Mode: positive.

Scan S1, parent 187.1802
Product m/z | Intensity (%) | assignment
60.0812 | 4 | C3H10N+ (loss of C7H13NO)
72.0446 | 6 | C3H6NO+ (loss of C7H17N)
86.0965 | 19 | C5H12N+ (loss of C5H11NO)
128.0706 | 2 | 
128.1069 | 41 | C7H14NO+ (loss of C3H9N)
142.0861 | 2 | 
187.1804 | 100 | C10H23N2O+ precursor
Call: Composition C10H23N2O+; not identified further. Confidence 1.00. tR 0.3 min.
Ranked candidates for C10H23N2O [M]+: 5-acetamidopentyl(trimethyl)azanium, CC(=O)NCCCCC[N+](C)(C)C, p=45%; something else, p=55%

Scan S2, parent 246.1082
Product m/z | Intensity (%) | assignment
60.0812 | 1 | C3H10N+ (loss of C6H6N2O5)
70.0654 | 4 | C4H8N+ (loss of C5H8N2O5)
72.0811 | 3 | C4H10N+ (loss of C5H6N2O5)
84.0809 | 10 | C5H10N+ (loss of C4H6N2O5)
86.0600 | 2 | C4H8NO+ (loss of C5H8N2O4)
90.0550 | 9 | C3H8NO2+ (loss of C6H8N2O3)
100.0756 | 1 | C5H10NO+ (loss of C4H6N2O4)
114.0664 | 3 | C4H8N3O+ (loss of C5H8O4)
116.0705 | 2 | C5H10NO2+ (loss of C4H6N2O3)
130.0865 | 4 | C6H12NO2+ (loss of C3H4N2O3)
132.0767 | 33 | C4H10N3O2+ (loss of C5H6O3)
140.0819 | 6 | C6H10N3O+ (loss of C3H6O4)
140.1074 | 1 | C8H14NO+ (loss of CH2N2O4)
152.0820 | 2 | C7H10N3O+ (loss of C2H6O4)
158.0811 | 3 | C7H12NO3+ (loss of C2H4N2O2)
184.0717 | 5 | C7H10N3O3+ (loss of C2H6O2)
185.0802 | 3 | 
186.0873 | 30 | C7H12N3O3+ (loss of C2H4O2)
198.0875 | 2 | C8H12N3O3+ (loss of CH4O2)
199.1441 | 2 | 
228.0984 | 7 | C9H14N3O4+ (loss of H2O)
228.1232 | 2 | 
229.1545 | 2 | 
246.1088 | 100 | C9H16N3O5+ precursor
Call: Composition C9H16N3O5+; not identified further. Confidence 0.97. tR 0.3 min.

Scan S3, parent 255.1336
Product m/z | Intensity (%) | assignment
70.0651 | 5 | C4H8N+ (loss of C8H11NO4)
84.0809 | 100 | C5H10N+ (loss of C7H9NO4)
108.0443 | 9 | C6H6NO+ (loss of C6H13NO3)
123.0556 | 6 | C6H7N2O+ (loss of C6H12O3)
126.0549 | 41 | C6H8NO2+ (loss of C6H11NO2)
130.0863 | 45 | C6H12NO2+ (loss of C6H7NO2)
210.1109 | 5 | 
255.1327 | 47 | C12H19N2O4+ precursor
Call: Likely formula C12H18N2O4 ([M+H]+, ion C12H19N2O4+). Class: Carboxylic acids and derivatives. Confidence 0.72. tR 0.3 min.
Ranked candidates: NC(CCCC[n+]1cc(O)cc(CO)c1)C(=O)O as [M]+, p=12%; Pyridosine, Cc1cc(=O)c(O)cn1CCCCC(N)C(=O)O as [M+H]+, p=10%; Cc1c(O)c(=O)ccn1CCCCC(N)C(=O)O as [M+H]+, p=4%; something else, p=74%

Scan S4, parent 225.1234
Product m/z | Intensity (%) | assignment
84.0809 | 100 | C5H10N+ (loss of C6H7NO3)
85.0839 | 5 | 
87.0442 | 6 | C4H7O2+ (loss of C7H10N2O)
96.0443 | 23 | C5H6NO+ (loss of C6H11NO2)
109.0759 | 4 | C6H9N2+ (loss of C5H8O3)
110.0712 | 7 | 
122.0235 | 10 | C6H4NO2+ (loss of C5H13NO)
130.0863 | 54 | C6H12NO2+ (loss of C5H5NO)
135.0914 | 4 | C8H11N2+ (loss of C3H6O3)
166.0500 | 62 | C8H8NO3+ (loss of C3H9N)
178.0858 | 8 | C10H12NO2+ (loss of CH5NO)
179.1180 | 4 | C10H15N2O+ (loss of CH2O2)
180.1004 | 8 | 
208.0965 | 4 | C11H14NO3+ (loss of NH3)
225.1231 | 61 | C11H17N2O3+ precursor
Call: Likely formula C11H16N2O3 ([M+H]+, ion C11H17N2O3+). Class: Carboxylic acids and derivatives. Confidence 0.84. tR 0.3 min.
Ranked candidates for C11H16N2O3 [M+H]+: 2-azaniumyl-6-(3-oxidopyridin-1-ium-1-yl)hexanoate, NC(CCCC[n+]1cccc(O)c1)C(=O)[O-], p=28%; NC(CCCCN=Cc1ccco1)C(=O)O (in silico), p=13%; something else, p=59%

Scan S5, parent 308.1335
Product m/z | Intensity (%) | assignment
70.0654 | 16 | C4H8N+
81.0337 | 38 | C5H5O+
84.0809 | 100 | C5H10N+
85.0285 | 6 | C4H5O2+
97.0285 | 6 | C5H5O2+
110.0602 | 5 | C6H8NO+ (loss of C6H14O7)
111.0442 | 7 | C6H7O2+ (loss of C6H15NO6)
127.0390 | 5 | C6H7O3+ (loss of C6H15NO5)
128.0705 | 15 | C6H10NO2+ (loss of C6H12O6)
129.0539 | 5 | C6H9O3+ (loss of C6H13NO5)
130.0863 | 49 | C6H12NO2+ (loss of C6H10O6)
144.0652 | 23 | C6H10NO3+ (loss of C6H12O5)
146.0805 | 9 | C6H12NO3+ (loss of C6H10O5)
152.0711 | 5 | C8H10NO2+ (loss of C4H12O6)
158.0810 | 6 | C7H12NO3+ (loss of C5H10O5)
179.1181 | 6 | 
181.0580 | 10 | 
195.0736 | 27 | 
224.0918 | 5 | C11H14NO4+ (loss of CH8O4)
225.1227 | 6 | 
242.1029 | 15 | C11H16NO5+ (loss of CH6O3)
254.1019 | 10 | C12H16NO5+ (loss of 3 H2O)
272.1127 | 21 | C12H18NO6+ (loss of 2 H2O)
278.1113 | 17 | 
289.1400 | 15 | 
290.1234 | 62 | C12H20NO7+ (loss of H2O)
290.1514 | 6 | 
308.1350 | 50 | C12H22NO8+ precursor
Call: Likely formula C12H21NO8 ([M+H]+, ion C12H22NO8+). Confidence 0.71. tR 0.3 min.

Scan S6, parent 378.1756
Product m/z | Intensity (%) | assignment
70.0655 | 14 | C4H8N+
81.0336 | 3 | C5H5O+
84.0810 | 15 | C5H10N+
100.0755 | 3 | C5H10NO+
116.0706 | 4 | C5H10NO2+
128.0704 | 2 | C6H10NO2+
130.0862 | 4 | C6H12NO2+
147.8282 | 2 | 
180.1008 | 3 | 
198.1126 | 26 | C10H16NO3+ (loss of C6H12O6)
215.9973 | 2 | 
226.1449 | 2 | 
342.1543 | 8 | C16H24NO7+ (loss of 2 H2O)
360.1655 | 41 | C16H26NO8+ (loss of H2O)
378.1756 | 100 | C16H28NO9+ precursor
Call: Best formula C16H27NO9 as [M+H]+; not identified further. tR 0.3 min.

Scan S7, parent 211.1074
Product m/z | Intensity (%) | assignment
55.0546 | 3 | C4H7+ (loss of C6H8N2O3)
70.0652 | 3 | C4H8N+ (loss of C6H7NO3)
71.0494 | 5 | C4H7O+ (loss of C6H8N2O2)
84.0808 | 8 | C5H10N+ (loss of C5H5NO3)
87.0441 | 12 | C4H7O2+ (loss of C6H8N2O)
95.0601 | 3 | C5H7N2+ (loss of C5H8O3)
96.0444 | 4 | C5H6NO+ (loss of C5H9NO2)
101.0597 | 6 | C5H9O2+ (loss of C5H6N2O)
108.0445 | 6 | C6H6NO+ (loss of C4H9NO2)
109.0761 | 6 | C6H9N2+ (loss of C4H6O3)
110.0601 | 17 | C6H8NO+ (loss of C4H7NO2)
126.0550 | 10 | C6H8NO2+ (loss of C4H7NO)
141.0658 | 19 | C6H9N2O2+ (loss of C4H6O)
150.0550 | 6 | C8H8NO2+ (loss of C2H7NO)
151.0867 | 4 | C8H11N2O+ (loss of C2H4O2)
163.0975 | 3 | 
165.0658 | 3 | C8H9N2O2+ (loss of C2H6O)
165.1021 | 3 | C9H13N2O+ (loss of CH2O2)
166.0857 | 5 | C9H12NO2+ (loss of CH3NO)
167.0812 | 3 | C8H11N2O2+ (loss of C2H4O)
168.0652 | 3 | C8H10NO3+ (loss of C2H5N)
176.0707 | 2 | C10H10NO2+ (loss of H2O + NH3)
192.0650 | 3 | 
192.1239 | 9 | 
193.0969 | 9 | C10H13N2O2+ (loss of H2O)
193.9296 | 2 | 
194.0804 | 17 | C10H12NO3+ (loss of NH3)
211.1073 | 100 | C10H15N2O3+ precursor
Call: Composition C10H15N2O3+; not identified further. Confidence 0.95. tR 0.3 min.

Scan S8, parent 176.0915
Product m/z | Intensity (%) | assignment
56.0500 | 8 | C3H6N+ (loss of C4H8O4)
60.0561 | 19 | 
70.0654 | 29 | C4H8N+ (loss of C3H6O4)
84.0445 | 100 | C4H6NO+ (loss of C3H8O3)
85.0285 | 7 | C4H5O2+ (loss of C3H9NO2)
87.0442 | 6 | C4H7O2+ (loss of C3H7NO2)
98.0600 | 5 | C5H8NO+ (loss of C2H6O3)
101.0597 | 5 | C5H9O2+ (loss of C2H5NO2)
112.0757 | 7 | C6H10NO+ (loss of CH2O2 + H2O)
112.1121 | 5 | 
116.0706 | 22 | C5H10NO2+ (loss of C2H4O2)
130.0499 | 42 | C5H8NO3+ (loss of C2H6O)
130.0864 | 53 | C6H12NO2+ (loss of CH2O2)
130.0971 | 8 | 
130.1227 | 28 | 
131.0340 | 7 | C5H7O4+ (loss of C2H7N)
140.1070 | 7 | 
158.0927 | 6 | 
159.0650 | 4 | C7H11O4+ (loss of NH3)
176.0923 | 14 | C7H14NO4+ precursor
Call: Likely formula C7H13NO4 ([M+H]+, ion C7H14NO4+). Class: Carboxylic acids and derivatives. Confidence 0.96. tR 0.4 min.

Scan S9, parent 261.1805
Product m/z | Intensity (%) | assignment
70.0654 | 12 | C4H8N+ (loss of C8H17NO4)
71.0493 | 3 | C4H7O+ (loss of C8H18N2O3)
81.0337 | 5 | C5H5O+ (loss of C7H20N2O3)
84.0808 | 75 | C5H10N+ (loss of C7H15NO4)
86.0964 | 9 | C5H12N+ (loss of C7H13NO4)
98.0600 | 3 | C5H8NO+ (loss of C7H17NO3)
124.1119 | 6 | C8H14N+ (loss of C4H11NO4)
128.1070 | 18 | C7H14NO+ (loss of C5H11NO3)
130.0862 | 46 | C6H12NO2+ (loss of C6H13NO2)
144.1017 | 6 | C7H14NO2+ (loss of C5H11NO2)
173.1286 | 13 | C8H17N2O2+ (loss of C4H8O2)
191.1391 | 19 | C8H19N2O3+ (loss of C4H6O)
197.1283 | 3 | C10H17N2O2+ (loss of C2H8O2)
215.1398 | 7 | C10H19N2O3+ (loss of C2H6O)
225.1586 | 5 | C12H21N2O2+ (loss of 2 H2O)
243.1699 | 8 | C12H23N2O3+ (loss of H2O)
261.1806 | 100 | C12H25N2O4+ precursor
Call: Likely formula C12H24N2O4 ([M+H]+, ion C12H25N2O4+). Class: Carboxylic acids and derivatives. Confidence 0.94. tR 0.4 min.

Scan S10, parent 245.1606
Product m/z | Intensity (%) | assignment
60.0560 | 6 | 
70.0654 | 32 | C4H8N+ (loss of C6H13N3O3)
71.0492 | 9 | C4H7O+ (loss of C6H14N4O2)
72.0810 | 8 | C4H10N+ (loss of C6H11N3O3)
84.0808 | 82 | C5H10N+ (loss of C5H11N3O3)
86.0965 | 6 | C5H12N+ (loss of C5H9N3O3)
100.0755 | 9 | C5H10NO+ (loss of C5H11N3O2)
112.0870 | 10 | C5H10N3+ (loss of C5H11NO3)
113.0705 | 7 | C5H9N2O+ (loss of C5H12N2O2)
114.1276 | 11 | C7H16N+ (loss of C3H5N3O3)
115.0866 | 24 | C5H11N2O+ (loss of C5H10N2O2)
116.0706 | 22 | C5H10NO2+ (loss of C5H11N3O)
130.0864 | 44 | C6H12NO2+ (loss of C4H9N3O)
130.0973 | 6 | C5H12N3O+ (loss of C5H9NO2)
130.1225 | 16 | C7H16NO+ (loss of C3H5N3O2)
132.0766 | 17 | C4H10N3O2+ (loss of C6H11NO)
142.1229 | 6 | C8H16NO+ (loss of C2H5N3O2)
158.0923 | 36 | C6H12N3O2+ (loss of C4H9NO)
175.1196 | 25 | C6H15N4O2+ (loss of C4H6O)
175.1439 | 46 | C8H19N2O2+ (loss of C2H2N2O)
181.1330 | 10 | 
185.1281 | 16 | C9H17N2O2+ (loss of CH4N2O)
186.0876 | 16 | C7H12N3O3+ (loss of C3H9N)
186.1123 | 37 | C9H16NO3+ (loss of CH5N3)
199.1437 | 19 | 
227.1762 | 7 | 
228.1354 | 24 | 
245.1596 | 100 | C10H21N4O3+ precursor
Call: Likely formula C10H20N4O3 ([M+H]+, ion C10H21N4O3+). Class: Carboxylic acids and derivatives. Confidence 0.92. tR 0.4 min.

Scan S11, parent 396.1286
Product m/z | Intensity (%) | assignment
50.0326 | 2 | 
70.0654 | 5 | C4H8N+
71.9098 | 2 | 
84.0808 | 15 | C5H10N+
130.0861 | 5 | C6H12NO2+
198.1109 | 3 | 
216.0658 | 3 | C12H10NO3+ (loss of C6H12O6)
246.0758 | 9 | C13H12NO4+ (loss of C5H10O5)
284.0316 | 2 | 
288.0859 | 10 | C15H14NO5+ (loss of C3H8O4)
376.0661 | 3 | 
378.1169 | 24 | C18H20NO8+ (loss of H2O)
378.1666 | 4 | 
378.4516 | 2 | 
396.1271 | 100 | C18H22NO9+ precursor
Call: Formula C18H21NO9 ([M+H]+), rings plus double bonds: 9. No structure assigned. tR 0.4 min.

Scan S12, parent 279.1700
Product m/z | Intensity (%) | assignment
70.0654 | 4 | C4H8N+
71.0494 | 4 | C4H7O+
80.0496 | 16 | C5H6N+ (loss of C10H17NO3)
84.0809 | 57 | C5H10N+ (loss of C10H13NO3)
85.0647 | 5 | C5H9O+ (loss of C10H14N2O2)
86.0965 | 9 | C5H12N+ (loss of C10H11NO3)
88.0755 | 4 | C4H10NO+ (loss of C11H13NO2)
94.0651 | 4 | C6H8N+ (loss of C9H15NO3)
130.0863 | 53 | C6H12NO2+ (loss of C9H11NO)
150.0558 | 4 | C8H8NO2+ (loss of C7H15NO)
200.1278 | 8 | C10H18NO3+ (loss of C5H5N)
209.1282 | 2 | C11H17N2O2+ (loss of C4H6O)
232.0833 | 5 | 
233.1644 | 8 | C14H21N2O+ (loss of CH2O2)
260.0785 | 4 | 
261.0825 | 4 | 
279.1701 | 100 | C15H23N2O3+ precursor
Call: Likely formula C15H23N2O3 ([M]+, ion C15H23N2O3+). Class: Carboxylic acids and derivatives. Confidence 0.82. tR 0.4 min.
Ranked candidates for C15H23N2O3 [M]+: CCCC(=O)NC(CCCC[n+]1ccccc1)C(=O)O (in silico), p=21%; something else, p=79%

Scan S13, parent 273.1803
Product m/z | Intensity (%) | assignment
70.0656 | 20 | C4H8N+
71.0495 | 12 | C4H7O+
81.0340 | 4 | C5H5O+ (loss of C8H20N2O3)
84.0447 | 4 | C4H6NO+ (loss of C9H19NO3)
84.0809 | 100 | C5H10N+ (loss of C8H15NO4)
116.0704 | 6 | C5H10NO2+ (loss of C8H15NO2)
126.0550 | 4 | C6H8NO2+ (loss of C7H17NO2)
127.0389 | 11 | C6H7O3+ (loss of C7H18N2O)
128.0707 | 10 | C6H10NO2+ (loss of C7H15NO2)
130.0863 | 77 | C6H12NO2+ (loss of C7H13NO2)
140.1068 | 48 | C8H14NO+ (loss of C5H11NO3)
158.0930 | 18 | 
175.1196 | 5 | 
182.0809 | 5 | 
183.1127 | 4 | C9H15N2O2+ (loss of C4H10O2)
185.1284 | 38 | C9H17N2O2+ (loss of C4H8O2)
203.1388 | 44 | C9H19N2O3+ (loss of C4H6O)
209.1288 | 15 | C11H17N2O2+ (loss of C2H8O2)
227.1388 | 15 | C11H19N2O3+ (loss of C2H6O)
255.1355 | 11 | 
273.1812 | 75 | C13H25N2O4+ precursor
Call: Likely formula C13H24N2O4 ([M+H]+, ion C13H25N2O4+). Class: Carboxylic acids and derivatives. Confidence 0.95. tR 0.4 min.
Ranked candidates for C13H24N2O4 [M+H]+: CCCC(=O)NC(CCCCNC(=O)CC)C(=O)O (in silico), p=10%; CCCC(=O)NCCCCC(NC(=O)CC)C(=O)O (in silico), p=5%; something else, p=85%

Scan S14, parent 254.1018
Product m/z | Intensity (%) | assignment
60.0812 | 24 | C3H10N+ (loss of C9H6O5)
70.0655 | 25 | C4H8N+ (loss of C8H8O5)
84.0809 | 78 | C5H10N+ (loss of C7H6O5)
110.0601 | 5 | C6H8NO+ (loss of C6H8O4)
111.0444 | 5 | C6H7O2+ (loss of C6H9NO3)
116.0711 | 5 | C5H10NO2+ (loss of C7H6O3)
122.0595 | 6 | C7H8NO+ (loss of C5H8O4)
123.0910 | 20 | 
124.0394 | 7 | C6H6NO2+ (loss of C6H10O3)
124.0757 | 7 | C7H10NO+ (loss of C5H6O4)
126.0551 | 15 | C6H8NO2+ (loss of C6H8O3)
130.0860 | 27 | C6H12NO2+ (loss of C6H4O3)
148.1124 | 5 | C10H14N+ (loss of C2H2O5)
149.0595 | 19 | C9H9O2+ (loss of C3H7NO3)
153.0546 | 23 | C8H9O3+ (loss of C4H7NO2)
162.0915 | 5 | C10H12NO+ (loss of C2H4O4)
164.0705 | 11 | C9H10NO2+ (loss of C3H6O3)
165.0546 | 14 | C9H9O3+ (loss of C3H7NO2)
190.0861 | 6 | C11H12NO2+ (loss of CH2O2 + H2O)
191.1181 | 13 | 
195.0648 | 18 | C10H11O4+ (loss of C2H5NO)
208.0970 | 11 | C11H14NO3+ (loss of CH2O2)
209.1290 | 7 | 
210.1122 | 6 | C11H16NO3+ (loss of CO2)
218.0807 | 10 | C12H12NO3+ (loss of 2 H2O)
236.0916 | 19 | C12H14NO4+ (loss of H2O)
236.1280 | 15 | 
254.1026 | 100 | C12H16NO5+ precursor
Call: Composition C12H16NO5+; not identified further. Confidence 1.00. tR 0.4 min.

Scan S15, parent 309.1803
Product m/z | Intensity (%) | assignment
67.0545 | 3 | C5H7+
71.0493 | 4 | C4H7O+
84.0809 | 56 | C5H10N+
85.0648 | 6 | C5H9O+
86.0965 | 5 | C5H12N+
88.0757 | 7 | C4H10NO+
102.0913 | 4 | C5H12NO+
110.0600 | 38 | C6H8NO+ (loss of C10H17NO3)
130.0862 | 65 | C6H12NO2+ (loss of C10H13NO2)
154.1225 | 6 | C9H16NO+ (loss of C7H9NO3)
200.1281 | 11 | C10H18NO3+ (loss of C6H7NO)
309.1802 | 100 | C16H25N2O4+ precursor
Call: Ion formula probably C16H25N2O4+. Confidence 0.81. tR 0.5 min.

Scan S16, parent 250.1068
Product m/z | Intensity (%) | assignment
70.0654 | 12 | C4H8N+ (loss of C9H8O4)
84.0810 | 19 | C5H10N+ (loss of C8H6O4)
85.0646 | 3 | C5H9O+ (loss of C8H7NO3)
87.0438 | 3 | C4H7O2+ (loss of C9H9NO2)
120.0806 | 3 | C8H10N+ (loss of C5H6O4)
130.0861 | 3 | C6H12NO2+ (loss of C7H4O2)
134.0706 | 4 | 
160.0754 | 4 | C10H10NO+ (loss of C3H6O3)
164.1080 | 3 | 
178.0845 | 3 | 
188.0700 | 12 | C11H10NO2+ (loss of C2H6O2)
202.0869 | 5 | C12H12NO2+ (loss of CH4O2)
206.0818 | 5 | C11H12NO3+ (loss of C2H4O)
222.0430 | 4 | 
223.1099 | 4 | 
232.0608 | 5 | 
232.0984 | 9 | 
250.1073 | 100 | C13H16NO4+ precursor
Call: Ion formula probably C13H16NO4+. Confidence 0.70. tR 0.5 min.

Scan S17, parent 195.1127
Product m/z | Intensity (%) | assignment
58.0656 | 13 | C3H8N+ (loss of C7H7NO2)
70.0656 | 11 | C4H8N+ (loss of C6H7NO2)
80.0498 | 2 | C5H6N+ (loss of C5H9NO2)
84.0809 | 10 | C5H10N+ (loss of C5H5NO2)
87.0440 | 3 | C4H7O2+ (loss of C6H8N2)
89.0595 | 9 | 
93.0696 | 2 | C7H9+ (loss of C3H6N2O2)
94.0649 | 2 | C6H8N+ (loss of C4H7NO2)
95.0490 | 2 | C6H7O+ (loss of C4H8N2O)
96.0442 | 13 | C5H6NO+ (loss of C5H9NO)
98.0600 | 3 | C5H8NO+ (loss of C5H7NO)
107.0490 | 6 | C7H7O+ (loss of C3H8N2O)
110.0599 | 6 | C6H8NO+ (loss of C4H7NO)
121.0642 | 3 | C8H9O+ (loss of C2H6N2O)
122.0597 | 3 | C7H8NO+ (loss of C3H7NO)
125.0706 | 6 | C6H9N2O+ (loss of C4H6O)
135.0440 | 45 | C8H7O2+ (loss of C2H8N2)
136.0470 | 8 | 
136.0751 | 2 | C8H10NO+ (loss of C2H5NO)
149.0596 | 3 | C9H9O2+ (loss of CH6N2)
150.0546 | 2 | C8H8NO2+ (loss of C2H7N)
150.0908 | 6 | C9H12NO+ (loss of CH3NO)
152.0704 | 3 | C8H10NO2+ (loss of C2H5N)
153.0539 | 3 | 
167.0702 | 3 | 
167.1174 | 9 | C9H15N2O+ (loss of CO)
178.0861 | 12 | C10H12NO2+ (loss of NH3)
195.1123 | 100 | C10H15N2O2+ precursor
Call: Ion formula probably C10H15N2O2+. Confidence 0.86. tR 0.5 min.

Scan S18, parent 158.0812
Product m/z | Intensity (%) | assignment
84.0445 | 24 | C4H6NO+ (loss of C3H6O2)
112.0757 | 86 | C6H10NO+ (loss of CH2O2)
112.1120 | 12 | 
125.0026 | 6 | 
130.0862 | 5 | C6H12NO2+ (loss of CO)
158.0813 | 100 | C7H12NO3+ precursor
Call: Composition C7H12NO3+; not identified further. Class: Carboxylic acids and derivatives. Confidence 1.00. tR 0.5 min.
Ranked candidates: 2-(ethylamino)pentanedioic acid, CCNC(CCC(=O)O)C(=O)O as [M+H-H2O]+, p=10%; 1-ethyl-5-oxopyrrolidine-2-carboxylic acid, CCN1C(=O)CCC1C(=O)O as [M+H]+, p=6%; something else, p=84%

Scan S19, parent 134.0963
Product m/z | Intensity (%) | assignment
74.0238 | 1 | 
74.9376 | 1 | 
79.0544 | 5 | C6H7+ (loss of C3H5N)
88.0393 | 1 | 
91.0541 | 2 | C7H7+ (loss of C2H5N)
93.0697 | 3 | C7H9+ (loss of C2H3N)
105.0699 | 10 | C8H9+ (loss of CH3N)
106.0655 | 1 | C7H8N+ (loss of C2H4)
107.0491 | 6 | 
107.0858 | 3 | C8H11+ (loss of HCN)
115.9639 | 1 | 
117.0697 | 3 | C9H9+ (loss of NH3)
119.0730 | 21 | C8H9N+•
134.0964 | 100 | C9H12N+ precursor
Call: Composition C9H12N+; not identified further. Confidence 1.00. tR 0.5 min.

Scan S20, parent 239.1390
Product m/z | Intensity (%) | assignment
70.0655 | 22 | C4H8N+ (loss of C8H11NO3)
82.0652 | 8 | C5H8N+ (loss of C7H11NO3)
84.0808 | 52 | C5H10N+ (loss of C7H9NO3)
87.0439 | 6 | C4H7O2+ (loss of C8H12N2O)
98.0602 | 7 | C5H8NO+ (loss of C7H11NO2)
110.0598 | 13 | C6H8NO+ (loss of C6H11NO2)
123.1125 | 6 | 
130.0861 | 6 | C6H12NO2+ (loss of C6H7NO)
131.8359 | 5 | 
140.0341 | 7 | C6H6NO3+ (loss of C6H13N)
148.1118 | 12 | C10H14N+ (loss of C2H5NO3)
149.0597 | 6 | C9H9O2+ (loss of C3H10N2O)
154.0499 | 6 | C7H8NO3+ (loss of C5H11N)
167.1179 | 30 | C9H15N2O+ (loss of C3H4O2)
175.1228 | 26 | C11H15N2+ (loss of CH2O2 + H2O)
176.1070 | 9 | C11H14NO+ (loss of CH5NO2)
179.1182 | 7 | C10H15N2O+ (loss of C2H4O2)
192.0651 | 7 | 
192.1013 | 10 | C11H14NO2+ (loss of CH5NO)
193.1343 | 7 | C11H17N2O+ (loss of CH2O2)
194.1182 | 8 | C11H16NO2+ (loss of CH3NO)
195.1120 | 67 | C10H15N2O2+ (loss of C2H4O)
196.1167 | 9 | 
211.1447 | 8 | C11H19N2O2+ (loss of CO)
220.0965 | 9 | 
222.0755 | 6 | 
222.1119 | 11 | C12H16NO3+ (loss of NH3)
239.1383 | 100 | C12H19N2O3+ precursor
Call: Likely formula C12H18N2O3 ([M+H]+, ion C12H19N2O3+). Confidence 0.72. tR 0.6 min.

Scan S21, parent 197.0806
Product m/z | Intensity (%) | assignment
70.0655 | 5 | 
79.0545 | 23 | C6H7+ (loss of C4H6O4)
81.0335 | 5 | C5H5O+ (loss of C5H8O3)
84.0445 | 4 | 
84.0808 | 5 | 
95.0488 | 6 | C6H7O+ (loss of C4H6O3)
95.0604 | 7 | 
95.0858 | 5 | C7H11+ (loss of C3H2O4)
96.0443 | 35 | 
97.0761 | 4 | 
105.0698 | 10 | C8H9+ (loss of C2H4O4)
109.0284 | 6 | C6H5O2+ (loss of C4H8O2)
109.0651 | 39 | C7H9O+ (loss of C3H4O3)
112.9664 | 4 | 
123.0440 | 6 | C7H7O2+ (loss of C3H6O2)
123.0803 | 9 | C8H11O+ (loss of C2H2O3)
127.0389 | 6 | C6H7O3+ (loss of C4H6O)
133.0652 | 8 | C9H9O+ (loss of CH2O2 + H2O)
134.0966 | 4 | 
137.0599 | 27 | C8H9O2+ (loss of C2H4O2)
151.0395 | 4 | C8H7O3+ (loss of C2H6O)
151.0757 | 70 | C9H11O2+ (loss of CH2O2)
161.0593 | 6 | C10H9O2+ (loss of 2 H2O)
169.0862 | 59 | C9H13O3+ (loss of CO)
178.0864 | 22 | 
179.0695 | 34 | C10H11O3+ (loss of H2O)
189.7906 | 4 | 
197.0802 | 100 | C10H13O4+ precursor
Call: Composition C10H13O4+; not identified further. Confidence 0.99. tR 0.6 min.

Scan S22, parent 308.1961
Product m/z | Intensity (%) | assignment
70.0655 | 3 | C4H8N+
84.0808 | 69 | C5H10N+
85.0647 | 3 | C5H9O+
86.0967 | 3 | C5H12N+
88.0759 | 4 | C4H10NO+
109.0760 | 4 | C6H9N2+ (loss of C10H17NO3)
110.0596 | 4 | C6H8NO+ (loss of C10H18N2O2)
130.0863 | 62 | C6H12NO2+ (loss of C10H14N2O)
154.1226 | 6 | C9H16NO+ (loss of C7H10N2O2)
200.1285 | 11 | C10H18NO3+ (loss of C6H8N2)
218.8718 | 3 | 
220.0933 | 3 | 
285.1379 | 3 | 
308.1953 | 100 | C16H26N3O3+ precursor
Call: Ion formula probably C16H26N3O3+. Class: Carboxylic acids and derivatives. Confidence 0.82. tR 0.6 min.

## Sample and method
Source: Homo sapiens
Instrument: Q Exactive
Preparation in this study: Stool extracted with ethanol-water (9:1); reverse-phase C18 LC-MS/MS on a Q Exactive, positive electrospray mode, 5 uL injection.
Run details: extract: ethanol-water (9:1); material: stool; method: C18 reverse phase, positive mode, Q Exactive; treatment: sleep restriction/sleep loss; time: visit 1
Study: ONR Primary - Stool
